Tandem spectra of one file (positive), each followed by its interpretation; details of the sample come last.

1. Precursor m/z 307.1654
**VERY STRONG, >70%** 150.0549 [C8H8NO2+ (loss of C8H15NO2)]; 272.1280 [C16H18NO3+ (loss of H2O + NH3)]; 289.1544 [C16H21N2O3+ (loss of H2O)]
**STRONG, 30-70%** 122.0600 [C7H8NO+ (loss of C9H15NO3)]; 138.0913 [C8H12NO+ (loss of C8H11NO3)]; 164.0705 [C9H10NO2+ (loss of C7H13NO2)]; 230.1175 [C14H16NO2+ (loss of C2H7NO2)]; 244.1332 [C15H18NO2+ (loss of CH5NO2)]; 290.1384 [C16H20NO4+ (loss of NH3)]
**MEDIUM, 10-30%** 97.0648 [C6H9O+]; 108.0443 [C6H6NO+ (loss of C10H17NO3)]; 140.1069 [C8H14NO+ (loss of C8H9NO3)]; 152.0706 [C8H10NO2+ (loss of C8H13NO2)]; 174.0911 [C11H12NO+ (loss of C5H11NO3)]; 202.1226 [C13H16NO+ (loss of C3H7NO3)]; 216.1020 [C13H14NO2+ (loss of C3H9NO2)]; 307.1655 [C16H23N2O4+ (precursor)]
**WEAK, <10%** 95.0854 [C7H11+]
-> The ion is C16H23N2O4+. Elutes at 210 s.

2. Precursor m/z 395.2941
**VERY STRONG, >70%** 395.2941 [C27H39O2+ (precursor)]
**MEDIUM, 10-30%** 81.0700 [C6H9+]; 95.0853 [C7H11+]; 107.0856 [C8H11+]; 109.1015 [C8H13+]; 119.0854 [C9H11+]; 145.1011 [C11H13+]; 157.1013 [C12H13+]; 159.1174 [C12H15+]; 197.1324 [C15H17+ (loss of C12H22O2)]; 199.1477 [C15H19+ (loss of C12H20O2)]; 211.1476 [C16H19+ (loss of C11H20O2)]; 239.1791 [C18H23+ (loss of C9H16O2)]; 253.1948 [C19H25+ (loss of C8H14O2)]; 377.2843 [C27H37O+ (loss of H2O)]
**WEAK, <10%** 133.1008 [C10H13+]; 135.1166; 209.1301
-> The ion is C27H39O2+. Class: Steroids and steroid derivatives. Elutes at 242 s.

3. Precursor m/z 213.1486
**VERY STRONG, >70%** 97.0648 [C6H9O+ (loss of C6H12O2)]; 213.1480 [C12H21O3+ (precursor)]
**STRONG, 30-70%** 71.0494 [C4H7O+ (loss of C8H14O2)]; 97.1012 [C7H13+ (loss of C5H8O3)]; 125.0961 [C8H13O+ (loss of C4H8O2)]; 195.1379 [C12H19O2+ (loss of H2O)]
**MEDIUM, 10-30%** 55.0548 [C4H7+ (loss of C8H14O3)]; 67.0545 [C5H7+ (loss of C7H14O3)]; 81.0700 [C6H9+ (loss of C6H12O3)]; 83.0855 [C6H11+ (loss of C6H10O3)]; 93.0700 [C7H9+ (loss of C5H12O3)]; 107.0856 [C8H11+ (loss of C4H10O3)]; 109.1009 [C8H13+ (loss of C4H8O3)]
**WEAK, <10%** 79.0543 [C6H7+ (loss of C6H14O3)]; 87.0440 [C4H7O2+ (loss of C8H14O)]; 95.0853 [C7H11+ (loss of C5H10O3)]; 181.0690; 189.1121
-> The ion is C12H21O3+. Elutes at 208 s.

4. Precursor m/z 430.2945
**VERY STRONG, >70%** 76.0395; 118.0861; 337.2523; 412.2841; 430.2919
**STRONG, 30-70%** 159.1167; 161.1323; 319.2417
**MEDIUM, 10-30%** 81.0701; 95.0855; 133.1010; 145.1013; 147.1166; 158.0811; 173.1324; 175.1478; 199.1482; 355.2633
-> Unknown. Elutes at 248 s.

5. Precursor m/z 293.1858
**VERY STRONG, >70%** 168.1017 [C9H14NO2+ (loss of C7H11NO)]
**STRONG, 30-70%** 108.0806 [C7H10N+ (loss of C9H15NO3)]
**MEDIUM, 10-30%** 150.0912 [C9H12NO+ (loss of C7H13NO2)]
**WEAK, <10%** 81.0700; 83.0855 [C6H11+]; 95.0854; 126.0912 [C7H12NO+ (loss of C9H13NO2)]; 151.1116; 275.1752 [C16H23N2O2+ (loss of H2O)]; 275.1990; 293.1853 [C16H25N2O3+ (precursor)]
-> The ion is C16H25N2O3+. Elutes at 223 s.

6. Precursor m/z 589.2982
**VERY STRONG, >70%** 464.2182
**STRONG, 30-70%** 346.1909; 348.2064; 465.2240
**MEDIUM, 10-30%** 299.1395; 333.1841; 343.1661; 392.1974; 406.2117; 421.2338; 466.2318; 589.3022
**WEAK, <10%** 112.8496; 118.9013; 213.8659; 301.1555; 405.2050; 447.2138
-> Unknown. Elutes at 232 s.

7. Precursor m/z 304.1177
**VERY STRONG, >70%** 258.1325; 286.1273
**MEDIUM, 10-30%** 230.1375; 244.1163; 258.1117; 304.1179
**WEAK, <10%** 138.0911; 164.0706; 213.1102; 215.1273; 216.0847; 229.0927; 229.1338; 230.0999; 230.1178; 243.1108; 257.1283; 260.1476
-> Unknown. Elutes at 217 s.

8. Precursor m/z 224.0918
**VERY STRONG, >70%** 164.0706 [C9H10NO2+ (loss of C2H4O2)]
**STRONG, 30-70%** 224.0918 [C11H14NO4+ (precursor)]
**MEDIUM, 10-30%** 178.0862 [C10H12NO2+ (loss of CH2O2)]
**WEAK, <10%** 136.0758; 206.0812 [C11H12NO3+ (loss of H2O)]
-> The ion is C11H14NO4+. Elutes at 212 s.

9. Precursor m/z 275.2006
**VERY STRONG, >70%** 275.2006 [C18H27O2+ (precursor)]
**STRONG, 30-70%** 229.1951 [C17H25+ (loss of CH2O2)]
**MEDIUM, 10-30%** 105.0698 [C8H9+ (loss of C10H18O2)]; 119.0856 [C9H11+ (loss of C9H16O2)]; 133.1011 [C10H13+ (loss of C8H14O2)]; 147.1166 [C11H15+ (loss of C7H12O2)]; 159.1168 [C12H15+ (loss of C6H12O2)]; 201.1635 [C15H21+ (loss of C3H6O2)]; 215.1795 [C16H23+ (loss of C2H4O2)]; 257.1900 [C18H25O+ (loss of H2O)]
**WEAK, <10%** 81.0700 [C6H9+ (loss of C12H18O2)]; 91.0540 [C7H7+ (loss of C11H20O2)]; 95.0854 [C7H11+ (loss of C11H16O2)]; 109.1012 [C8H13+ (loss of C10H14O2)]; 121.1009; 145.1012 [C11H13+ (loss of C7H14O2)]; 161.1323 [C12H17+ (loss of C6H10O2)]; 239.1799 [C18H23+ (loss of 2 H2O)]
-> The ion is C18H27O2+. Elutes at 208 s.

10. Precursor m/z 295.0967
**VERY STRONG, >70%** 295.0967 [C18H15O4+ (precursor)]
**STRONG, 30-70%** 267.1020 [C17H15O3+ (loss of CO)]
**MEDIUM, 10-30%** 221.0964 [C16H13O+ (loss of C2H2O3)]; 249.0910 [C17H13O2+ (loss of CH2O2)]
**WEAK, <10%** 67.0547 [C5H7+]; 81.0700 [C6H9+]; 84.0811; 93.0700 [C7H9+]; 95.0857; 121.1007; 124.0755; 125.0833; 133.1008; 135.1166; 157.1013; 225.0910 [C15H13O2+ (loss of C3H2O2)]; 277.0847 [C18H13O3+ (loss of H2O)]; 277.2169
-> Best ion formula, uncertain: C18H15O4+. Elutes at 208 s.

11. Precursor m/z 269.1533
**VERY STRONG, >70%** 269.1537 [C18H21O2+ (precursor)]
**STRONG, 30-70%** 181.1010 [C14H13+ (loss of C4H8O2)]; 223.1480 [C17H19+ (loss of CH2O2)]; 241.1584 [C17H21O+ (loss of CO)]; 251.1430 [C18H19O+ (loss of H2O)]
**MEDIUM, 10-30%** 143.0852 [C11H11+ (loss of C7H10O2)]; 145.1011 [C11H13+ (loss of C7H8O2)]; 183.1166 [C14H15+ (loss of C4H6O2)]; 195.1167 [C15H15+ (loss of C3H6O2)]; 199.1113 [C14H15O+ (loss of C4H6O)]; 210.1149; 225.1634 [C17H21+ (loss of CO2)]; 227.1064 [C15H15O2+ (loss of C3H6)]; 241.1942
**WEAK, <10%** 155.0858 [C12H11+ (loss of C6H10O2)]; 185.1321 [C14H17+ (loss of C4H4O2)]; 241.1225 [C16H17O2+ (loss of C2H4)]; 251.1798
-> The ion is C18H21O2+. Elutes at 228 s.

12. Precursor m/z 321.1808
**VERY STRONG, >70%** 150.0549 [C8H8NO2+ (loss of C9H17NO2)]; 289.1541 [C16H21N2O3+ (loss of CH4O)]
**STRONG, 30-70%** 122.0599 [C7H8NO+ (loss of C10H17NO3)]; 138.0911 [C8H12NO+ (loss of C9H13NO3)]; 272.1276 [C16H18NO3+ (loss of CH7NO)]
**MEDIUM, 10-30%** 97.0648 [C6H9O+]; 108.0444 [C6H6NO+]; 140.1071 [C8H14NO+ (loss of C9H11NO3)]; 164.0707 [C9H10NO2+ (loss of C8H15NO2)]; 230.1174 [C14H16NO2+ (loss of C3H9NO2)]; 244.1334 [C15H18NO2+ (loss of C2H7NO2)]; 304.1533 [C17H22NO4+ (loss of NH3)]; 321.1765
**WEAK, <10%** 95.0853 [C7H11+]; 150.0911 [C9H12NO+ (loss of C8H13NO3)]; 152.0706 [C8H10NO2+ (loss of C9H15NO2)]; 168.1011 [C9H14NO2+ (loss of C8H11NO2)]; 202.1224 [C13H16NO+ (loss of C4H9NO3)]
-> The ion is C17H25N2O4+. Elutes at 241 s.

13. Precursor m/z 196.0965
**VERY STRONG, >70%** 108.0806 [C7H10N+ (loss of C3H4O3)]
**STRONG, 30-70%** 136.0755 [C8H10NO+ (loss of C2H4O2)]; 150.0912 [C9H12NO+ (loss of CH2O2)]
**MEDIUM, 10-30%** 161.0176; 164.0702 [C9H10NO2+ (loss of CH4O)]; 168.1016 [C9H14NO2+ (loss of CO)]; 170.0228; 178.0860 [C10H12NO2+ (loss of H2O)]; 196.0967 [C10H14NO3+ (precursor)]
**WEAK, <10%** 113.9635; 131.9740; 134.0962 [C9H12N+ (loss of CH2O3)]; 152.0120; 179.0277
-> Likely formula C10H13NO3 ([M+H]+, ion C10H14NO3+). Elutes at 222 s.
Possible structures for C10H13NO3 [M+H]+ (probability): 0.45 3-(5-formyl-2,4-dimethyl-1H-pyrrol-3-yl)propanoic acid, Cc1[nH]c(C=O)c(C)c1CCC(=O)O; 0.05 4-(2-formyl-4-methyl-1H-pyrrol-3-yl)butanoic acid, Cc1c[nH]c(C=O)c1CCCC(=O)O; 0.04 3-(2-formyl-4,5-dimethyl-1H-pyrrol-3-yl)propanoic acid, Cc1[nH]c(C=O)c(CCC(=O)O)c1C; 0.04 3-(4-ethyl-5-formyl-1H-pyrrol-3-yl)propanoic acid, CCc1c(CCC(=O)O)c[nH]c1C=O; 0.04 3-(4-formyl-3,5-dimethyl-1H-pyrrol-2-yl)propanoic acid, Cc1[nH]c(CCC(=O)O)c(C)c1C=O; 0.38 not listed

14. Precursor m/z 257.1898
**VERY STRONG, >70%** 257.1897 [C18H25O+ (precursor)]
**MEDIUM, 10-30%** 143.0857 [C11H11+ (loss of C7H14O)]; 159.1167 [C12H15+ (loss of C6H10O)]; 199.1478 [C15H19+ (loss of C3H6O)]; 211.1475 [C16H19+ (loss of C2H6O)]; 229.1337; 239.1791 [C18H23+ (loss of H2O)]
**WEAK, <10%** 81.0699 [C6H9+ (loss of C12H16O)]; 95.0854 [C7H11+ (loss of C11H14O)]; 147.1165 [C11H15+ (loss of C7H10O)]; 157.1013 [C12H13+ (loss of C6H12O)]; 161.1326 [C12H17+ (loss of C6H8O)]; 169.1008 [C13H13+ (loss of C5H12O)]; 173.1330 [C13H17+ (loss of C5H8O)]; 175.1482 [C13H19+ (loss of C5H6O)]; 183.1166 [C14H15+ (loss of C4H10O)]; 201.1630 [C15H21+ (loss of C3H4O)]; 229.1948 [C17H25+ (loss of CO)]
-> The ion is C18H25O+. Elutes at 218 s.

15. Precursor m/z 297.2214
**VERY STRONG, >70%** 297.2209 [C21H29O+ (precursor)]
**MEDIUM, 10-30%** 95.0855 [C7H11+]; 157.1015 [C12H13+ (loss of C9H16O)]; 197.1318 [C15H17+ (loss of C6H12O)]; 279.2103 [C21H27+ (loss of H2O)]
**WEAK, <10%** 81.0699 [C6H9+]; 83.0858 [C6H11+]; 85.0648 [C5H9O+]; 105.0698 [C8H9+ (loss of C13H20O)]; 145.1012 [C11H13+ (loss of C10H16O)]; 159.1171 [C12H15+ (loss of C9H14O)]; 171.1166 [C13H15+ (loss of C8H14O)]; 173.1327 [C13H17+ (loss of C8H12O)]; 185.1323 [C14H17+ (loss of C7H12O)]; 199.1477 [C15H19+ (loss of C6H10O)]; 223.1478 [C17H19+ (loss of C4H10O)]; 237.1634 [C18H21+ (loss of C3H8O)]; 269.2263 [C20H29+ (loss of CO)]
-> The ion is C21H29O+. Elutes at 209 s.

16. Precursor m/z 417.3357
**VERY STRONG, >70%** 69.0701 [C5H9+]
**STRONG, 30-70%** 81.0700 [C6H9+]; 97.0648 [C6H9O+]; 99.0804 [C6H11O+]; 115.0753 [C6H11O2+]; 147.1168 [C11H15+]; 159.1171 [C12H15+]; 161.1320 [C12H17+]; 255.2107 [C19H27+ (loss of C8H18O3)]; 257.2255 [C19H29+ (loss of C8H16O3)]; 271.2045 [C19H27O+ (loss of C8H18O2)]; 273.2208 [C19H29O+ (loss of C8H16O2)]; 292.1168; 381.3143 [C27H41O+ (loss of 2 H2O)]; 399.3270
**MEDIUM, 10-30%** 95.0854 [C7H11+]; 109.1010 [C8H13+]; 285.2593
-> The ion is C27H45O3+. Elutes at 250 s.

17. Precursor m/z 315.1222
**VERY STRONG, >70%** 133.0647 [C9H9O+ (loss of C9H10O4)]
**MEDIUM, 10-30%** 95.0854 [C7H11+]; 105.0697 [C8H9+]; 107.0491 [C7H7O+]; 123.0439 [C7H7O2+ (loss of C11H12O3)]; 227.1180; 255.1129; 269.1283; 279.1007 [C18H15O3+ (loss of 2 H2O)]; 279.2111; 287.2000; 297.1118 [C18H17O4+ (loss of H2O)]; 297.2209
**WEAK, <10%** 107.0855 [C8H11+]; 159.1171 [C12H15+ (loss of C6H4O5)]; 165.0545 [C9H9O3+ (loss of C9H10O2)]; 269.1891; 287.1383
-> The ion is C18H19O5+. Elutes at 219 s.
Possible structures for C18H18O5 [M+H]+ (probability): 0.30 5-Hydroxyenterolactone, O=C1OCC(Cc2cccc(O)c2)C1Cc1cc(O)cc(O)c1; 0.08 6-Hydroxyenterolactone, O=C1OCC(Cc2cccc(O)c2)C1Cc1cc(O)ccc1O; 0.06 4-Hydroxyenterolactone, O=C1OCC(Cc2cccc(O)c2)C1Cc1ccc(O)c(O)c1; 0.05 2-Hydroxyenterolactone, O=C1OCC(Cc2cccc(O)c2)C1Cc1cccc(O)c1O; 0.05 4'-Hydroxyenterolactone, O=C1OCC(Cc2ccc(O)c(O)c2)C1Cc1cccc(O)c1; 0.46 not listed

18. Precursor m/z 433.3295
**VERY STRONG, >70%** 271.2056 [C19H27O+ (loss of C8H18O3)]
**STRONG, 30-70%** 95.0854 [C7H11+]; 107.0854 [C8H11+]; 109.1014 [C8H13+]; 121.1008; 145.1012 [C11H13+]; 147.1165 [C11H15+]; 159.1165 [C12H15+]; 161.1324 [C12H17+]; 175.1481 [C13H19+]; 255.2108 [C19H27+ (loss of C8H18O4)]; 273.2208 [C19H29O+ (loss of C8H16O3)]; 397.3105 [C27H41O2+ (loss of 2 H2O)]; 415.3209 [C27H43O3+ (loss of H2O)]
**MEDIUM, 10-30%** 81.0699 [C6H9+]; 133.1011 [C10H13+]; 253.1945; 289.2148
-> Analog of 24-oxocholesterol (LMST01010133) (CC(C)C(=O)CCC(C)C1CCC2C3CC=C4CC(O)CCC4(C)C3CCC12C); mass difference +31.9898, +O2. 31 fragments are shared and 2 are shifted. That gives C27H44O4 ([M+H]+). The formula is firmer than the structure. Elutes at 251 s.

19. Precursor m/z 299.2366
**VERY STRONG, >70%** 281.2257 [C21H29+ (loss of H2O)]; 299.2357 [C21H31O+ (precursor)]
**MEDIUM, 10-30%** 81.0701 [C6H9+]; 95.0854 [C7H11+]; 105.0699 [C8H9+ (loss of C13H22O)]; 107.0851 [C8H11+ (loss of C13H20O)]; 119.0856 [C9H11+ (loss of C12H20O)]; 121.1008; 131.0850 [C10H11+ (loss of C11H20O)]; 133.1006 [C10H13+ (loss of C11H18O)]; 145.1005 [C11H13+ (loss of C10H18O)]; 147.1166 [C11H15+ (loss of C10H16O)]; 159.1165 [C12H15+ (loss of C9H16O)]; 161.1318 [C12H17+ (loss of C9H14O)]; 171.1162 [C13H15+ (loss of C8H16O)]; 173.1313; 199.1474 [C15H19+ (loss of C6H12O)]; 239.1793 [C18H23+ (loss of C3H8O)]
-> The ion is C21H31O+. Class: Steroids and steroid derivatives. Elutes at 222 s.
Possible structures for C21H32O2 [M+H-H2O]+ (probability): 0.29 5beta-pregnan-3,20-dione, CC(=O)C1CCC2C3CCC4CC(=O)CCC4(C)C3CCC12C; 0.04 C=C1CCC2C3CCC4CC(C)(O)CCC4(C=O)C3CCC12C; 0.67 not listed

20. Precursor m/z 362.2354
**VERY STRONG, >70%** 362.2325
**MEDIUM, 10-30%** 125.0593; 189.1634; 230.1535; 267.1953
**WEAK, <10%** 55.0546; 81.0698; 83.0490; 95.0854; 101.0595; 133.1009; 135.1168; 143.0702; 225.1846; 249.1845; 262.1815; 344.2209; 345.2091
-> No confident match or formula. Elutes at 245 s.

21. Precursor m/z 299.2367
**VERY STRONG, >70%** 299.2366 [C21H31O+ (precursor)]
**STRONG, 30-70%** 253.1951 [C19H25+ (loss of C2H6O)]; 281.2255 [C21H29+ (loss of H2O)]
**MEDIUM, 10-30%** 81.0700 [C6H9+]; 95.0855 [C7H11+]; 105.0699 [C8H9+ (loss of C13H22O)]; 107.0854 [C8H11+ (loss of C13H20O)]; 109.1011 [C8H13+ (loss of C13H18O)]; 131.0859 [C10H11+ (loss of C11H20O)]; 133.1007 [C10H13+ (loss of C11H18O)]; 145.1010 [C11H13+ (loss of C10H18O)]; 147.1170 [C11H15+ (loss of C10H16O)]; 159.1166 [C12H15+ (loss of C9H16O)]; 161.1320 [C12H17+ (loss of C9H14O)]; 171.1170 [C13H15+ (loss of C8H16O)]; 173.1319 [C13H17+ (loss of C8H14O)]; 185.1320 [C14H17+ (loss of C7H14O)]; 211.1480 [C16H19+ (loss of C5H12O)]
-> The ion is C21H31O+. Class: Steroids and steroid derivatives. Elutes at 246 s.

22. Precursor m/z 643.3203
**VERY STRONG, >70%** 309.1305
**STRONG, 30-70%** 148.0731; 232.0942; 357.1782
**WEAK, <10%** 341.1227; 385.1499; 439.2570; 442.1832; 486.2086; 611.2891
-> No confident match or formula. Elutes at 223 s.

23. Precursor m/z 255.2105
**VERY STRONG, >70%** 255.2104 [C19H27+ (precursor)]
**MEDIUM, 10-30%** 93.0698 [C7H9+ (loss of C12H18)]; 135.1166; 145.1011 [C11H13+ (loss of C8H14)]; 147.1167 [C11H15+ (loss of C8H12)]; 159.1170 [C12H15+ (loss of C7H12)]
**WEAK, <10%** 67.0546 [C5H7+ (loss of C14H20)]; 79.0543 [C6H7+ (loss of C13H20)]; 81.0699 [C6H9+ (loss of C13H18)]; 95.0855 [C7H11+ (loss of C12H16)]; 105.0696 [C8H9+ (loss of C11H18)]; 107.0858 [C8H11+ (loss of C11H16)]; 109.1011 [C8H13+ (loss of C11H14)]; 133.1012 [C10H13+ (loss of C9H14)]; 161.1321 [C12H17+ (loss of C7H10)]; 173.1322 [C13H17+ (loss of C6H10)]; 199.1479 [C15H19+ (loss of C4H8)]; 213.1635 [C16H21+ (loss of C3H6)]
-> The ion is C19H27+. Class: Steroids and steroid derivatives. Elutes at 233 s.

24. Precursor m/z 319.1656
**VERY STRONG, >70%** 148.0756 [C9H10NO+ (loss of C8H13NO3)]; 166.0862 [C9H12NO2+ (loss of C8H11NO2)]
**STRONG, 30-70%** 194.0811 [C10H12NO3+ (loss of C7H11NO)]
**MEDIUM, 10-30%** 273.1596 [C16H21N2O2+ (loss of CH2O2)]; 301.1545 [C17H21N2O3+ (loss of H2O)]
**WEAK, <10%** 106.0650; 124.0757 [C7H10NO+ (loss of C10H13NO3)]; 132.0806; 134.0600; 135.0677; 136.0756; 149.0835; 176.0706 [C10H10NO2+ (loss of C7H13NO2)]; 231.1494 [C14H19N2O+ (loss of C3H4O3)]; 259.1440; 283.1442; 291.1700; 319.1651 [C17H23N2O4+ (precursor)]
-> Likely formula C17H22N2O4 ([M+H]+, ion C17H23N2O4+). Elutes at 211 s.

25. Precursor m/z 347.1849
**VERY STRONG, >70%** 199.1482 [C15H19+ (loss of C5H8O5)]; 273.1840 [C18H25O2+ (loss of C2H2O3)]
**STRONG, 30-70%** 197.1320 [C15H17+ (loss of C5H10O5)]; 255.1741 [C18H23O+ (loss of C2H4O4)]
**MEDIUM, 10-30%** 81.0699 [C6H9+]; 95.0853 [C7H11+]; 105.0698 [C8H9+]; 159.1170 [C12H15+ (loss of C8H12O5)]; 227.1790 [C17H23+ (loss of C3H4O5)]; 245.1534 [C16H21O2+ (loss of C4H6O3)]; 255.1112; 283.1685 [C19H23O2+ (loss of CH2O2 + H2O)]; 287.1370; 301.1449; 301.1794 [C19H25O3+ (loss of CH2O2)]; 347.1854 [C20H27O5+ (precursor)]
**WEAK, <10%** 143.0859 [C11H11+]; 171.1163 [C13H15+ (loss of C7H12O5)]
-> The ion is C20H27O5+. Elutes at 244 s.

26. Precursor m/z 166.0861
**VERY STRONG, >70%** 166.0862 [C9H12NO2+ (precursor)]
**MEDIUM, 10-30%** 84.9598; 106.0650 [C7H8N+ (loss of C2H4O2)]; 120.0806 [C8H10N+ (loss of CH2O2)]
**WEAK, <10%** 51.0385; 102.9700; 107.0728 [C7H9N+•]; 124.0754 [C7H10NO+ (loss of C2H2O)]; 124.0863; 128.8716; 138.0912 [C8H12NO+ (loss of CO)]; 142.9667; 147.8858; 148.0756 [C9H10NO+ (loss of H2O)]
-> The ion is C9H12NO2+. Possibly formed in the source. Elutes at 220 s.

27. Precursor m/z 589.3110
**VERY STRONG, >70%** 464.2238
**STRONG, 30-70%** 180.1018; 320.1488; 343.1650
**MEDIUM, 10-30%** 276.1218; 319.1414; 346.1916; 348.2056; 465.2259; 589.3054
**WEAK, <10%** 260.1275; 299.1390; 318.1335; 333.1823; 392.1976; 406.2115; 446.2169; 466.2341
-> Unknown. Elutes at 227 s.

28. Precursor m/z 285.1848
**VERY STRONG, >70%** 239.1791 [C18H23+ (loss of CH2O2)]; 285.1847 [C19H25O2+ (precursor)]
**MEDIUM, 10-30%** 81.0700 [C6H9+]; 93.0697 [C7H9+ (loss of C12H16O2)]; 95.0854 [C7H11+ (loss of C12H14O2)]; 143.0848 [C11H11+ (loss of C8H14O2)]; 157.1004 [C12H13+ (loss of C7H12O2)]; 159.1168 [C12H15+ (loss of C7H10O2)]; 169.1008 [C13H13+ (loss of C6H12O2)]; 183.1169 [C14H15+ (loss of C5H10O2)]; 197.1322 [C15H17+ (loss of C4H8O2)]; 199.1472 [C15H19+ (loss of C4H6O2)]; 211.1478 [C16H19+ (loss of C3H6O2)]; 267.1744 [C19H23O+ (loss of H2O)]
**WEAK, <10%** 155.0850 [C12H11+ (loss of C7H14O2)]; 185.1327 [C14H17+ (loss of C5H8O2)]; 241.1959; 249.1632 [C19H21+ (loss of 2 H2O)]
-> The ion is C19H25O2+. Elutes at 244 s.

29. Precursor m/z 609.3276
**VERY STRONG, >70%** 466.2330 [C26H32N3O5+ (loss of C7H13NO2)]
**MEDIUM, 10-30%** 299.1386 [C17H19N2O3+]; 343.1650 [C19H23N2O4+]; 467.2410 [C26H33N3O5+•]; 468.2245 [C26H32N2O6+•]; 591.3165 [C33H43N4O6+ (loss of H2O)]
**WEAK, <10%** 271.1428; 301.1544 [C17H21N2O3+]; 303.1704; 335.1989; 344.1725; 348.2063 [C22H26N3O+]; 359.1603 [C19H23N2O5+]; 370.1510; 394.2122 [C23H28N3O3+]; 438.2029 [C24H28N3O5+ (loss of C9H17NO2)]; 484.2439; 592.3025 [C33H42N3O7+ (loss of NH3)]
-> Likely formula C33H44N4O7 ([M+H]+, ion C33H45N4O7+). Class: Tetrapyrroles and derivatives. Elutes at 227 s.

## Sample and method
Source given for the study: environmental samples
Mass spectrometer: Q Exactive
Sample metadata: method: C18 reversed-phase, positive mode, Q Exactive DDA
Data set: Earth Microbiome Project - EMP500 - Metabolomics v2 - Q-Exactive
